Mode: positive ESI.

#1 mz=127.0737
#1 79.0544|4 C6H7+ loss of CH4O2
#2 81.0681|31 C6H9+ loss of CH2O2
#3 82.0721|4
#4 84.9588|14
#5 95.0498|2 C6H7O+ loss of CH4O
#6 109.0638|18 C7H9O+ loss of H2O
#7 114.0163|4
#8 127.0725|100 C7H11O2+ precursor
Annotation: Ion C7H11O2+, likely [M+H]+ of C7H10O2; structure open. RT 0.7 min.
Possible structures for C7H10O2 [M+H]+ (probability): CC1CC(C)C(=O)C1=O (0.30) | 1-Cyclohexene-1-carboxylic acid, O=C(O)C1=CCCCC1 (0.11) | 3,4-Dimethyl-1,2-cyclopentanedione, CC1CC(=O)C(=O)C1C (0.05) | 3-Methyl-1,2-cyclohexanedione, CC1CCCC(=O)C1=O (0.05) | 3,3-dimethylcyclopentane-1,2-dione, CC1(C)CCC(=O)C1=O (0.03) | not listed (0.46)

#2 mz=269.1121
#1 134.0950|74 C9H12N+
#2 160.0761|13
#3 161.1050|35 C10H13N2+
#4 178.0854|100 C10H12NO2+ loss of C2H5NO3
#5 179.0853|10
#6 197.1242|19
#7 205.0950|86 C11H13N2O2+ loss of CH2O2 + H2O
#8 223.1075|28 C11H15N2O3+ loss of CH2O2
#9 225.1232|16 C11H17N2O3+ loss of CO2
#10 269.1107|48 C12H17N2O5+ precursor
Annotation: Ion C12H17N2O5+, likely [M+H]+ of C12H16N2O5; structure open. Class: Carboxylic acids and derivatives. RT 2.3 min.
Possible structures for C12H16N2O5 [M+H]+ (probability): NC(CCCCn1c(C=O)ccc1C(=O)O)C(=O)O (in silico) (0.18) | not listed (0.82)

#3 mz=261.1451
#1 84.0422|26 C4H6NO+
#2 86.0963|30 C5H12N+
#3 101.0673|7
#4 102.0535|9 C4H8NO2+
#5 132.1025|11 C6H14NO2+
#6 157.1215|6 C9H17O2+
#7 197.1264|60 C10H17N2O2+ loss of CH2O2 + H2O
#8 199.0122|11
#9 242.1475|42
#10 243.1317|100 C11H19N2O4+ loss of H2O
Annotation: Ion C11H21N2O5+, likely [M+H]+ of C11H20N2O5; structure open. Class: Carboxylic acids and derivatives. RT 1.3 min.
Possible structures for C11H20N2O5 [M+H]+ (probability): Glu-Leu, CC(C)CC(NC(=O)C(N)CCC(=O)O)C(=O)O (0.17) | glutamylisoleucine, CCC(C)C(NC(=O)C(N)CCC(=O)O)C(=O)O (0.14) | gamma-Glutamylleucine, CC(C)CC(NC(=O)CCC(N)C(=O)O)C(=O)O (0.05) | not listed (0.64)

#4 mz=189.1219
#1 86.0955|53 C5H12N+
#2 87.1011|4
#3 132.0996|35 C6H14NO2+ loss of C2H3NO
#4 134.0944|4
#5 139.0389|4
#6 143.1166|100 C7H15N2O+ loss of CH2O2
#7 162.0064|6
#8 170.0291|7
#9 172.1093|5
#10 189.1218|75 C8H17N2O3+ precursor
Annotation: Ion C8H17N2O3+, likely [M+H]+ of C8H16N2O3; structure open. Class: Carboxylic acids and derivatives. RT 1.2 min.
Possible structures for C8H16N2O3 [M+H]+ (probability): Gly-Ile, CCC(C)C(NC(=O)CN)C(=O)O (0.17) | Gly-Leu, CC(C)CC(NC(=O)CN)C(=O)O (0.09) | not listed (0.74)

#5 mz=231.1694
#1 86.0942|100 C5H12N+
#2 87.0980|8
#3 118.0771|4
#4 124.0878|4
#5 129.1071|4
#6 158.0671|3
#7 231.1677|59 C11H23N2O3+ precursor
Annotation: Ion C11H23N2O3+, likely [M+H]+ of C11H22N2O3; structure open. Class: Carboxylic acids and derivatives. RT 1.8 min.

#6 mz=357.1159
#1 111.0408|6
#2 123.0420|33 C7H7O2+
#3 129.0605|5
#4 139.0399|5
#5 157.0464|7 C7H9O4+
#6 163.0374|12 C9H7O3+
#7 165.0534|100 C9H9O3+
#8 166.0544|11
#9 223.1068|4
#10 339.1032|6 C16H19O8+ loss of H2O
Annotation: Ion C16H21O9+, likely [M+H]+ of C16H20O9; structure open. Class: Organooxygen compounds. RT 2.3 min.
Possible structures for C16H20O9 [M+H]+ (probability): O=C(CCc1ccc(O)c(O)c1)OC1CC(O)(C(=O)O)CC(O)C1O (0.17) | not listed (0.83)

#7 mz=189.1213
#1 75.0622|8
#2 85.0486|9
#3 86.0951|45 C5H12N+
#4 132.1014|100 C6H14NO2+ loss of C2H3NO
#5 133.1076|11
#6 143.1166|79 C7H15N2O+ loss of CH2O2
#7 157.0945|8 C7H13N2O2+ loss of CH4O
#8 171.1010|6
#9 183.0159|9
#10 189.1194|61 C8H17N2O3+ precursor
Annotation: Ion C8H17N2O3+, likely [M+H]+ of C8H16N2O3; structure open. Class: Carboxylic acids and derivatives. RT 1.3 min.
Possible structures for C8H16N2O3 [M+H]+ (probability): Gly-Ile, CCC(C)C(NC(=O)CN)C(=O)O (0.17) | Gly-Leu, CC(C)CC(NC(=O)CN)C(=O)O (0.09) | not listed (0.74)

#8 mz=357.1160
#1 123.0423|82 C7H7O2+
#2 124.0436|14
#3 139.0376|8 C7H7O3+
#4 145.0266|8 C9H5O2+
#5 146.0796|6
#6 157.0478|11 C7H9O4+
#7 163.0323|9
#8 165.0524|100 C9H9O3+
#9 166.0561|10
#10 339.1056|8 C16H19O8+ loss of H2O
Annotation: Ion C16H21O9+, likely [M+H]+ of C16H20O9; structure open. Class: Organooxygen compounds. RT 2.3 min.
Possible structures for C16H20O9 [M+H]+ (probability): O=C(CCc1ccc(O)c(O)c1)OC1CC(O)(C(=O)O)CC(O)C1O (0.17) | not listed (0.83)

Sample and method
Source: Homo sapiens
Acquired on: maXis impact HD
Preparation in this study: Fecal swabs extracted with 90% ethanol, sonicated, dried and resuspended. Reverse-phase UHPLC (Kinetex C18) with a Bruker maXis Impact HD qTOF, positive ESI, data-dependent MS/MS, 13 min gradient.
Extract: 90% ethanol-water
Method: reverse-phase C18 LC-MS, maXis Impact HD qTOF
Material: stool (fecal swab)
Study: American Gut Phase 1 - Metabolomics
Accession: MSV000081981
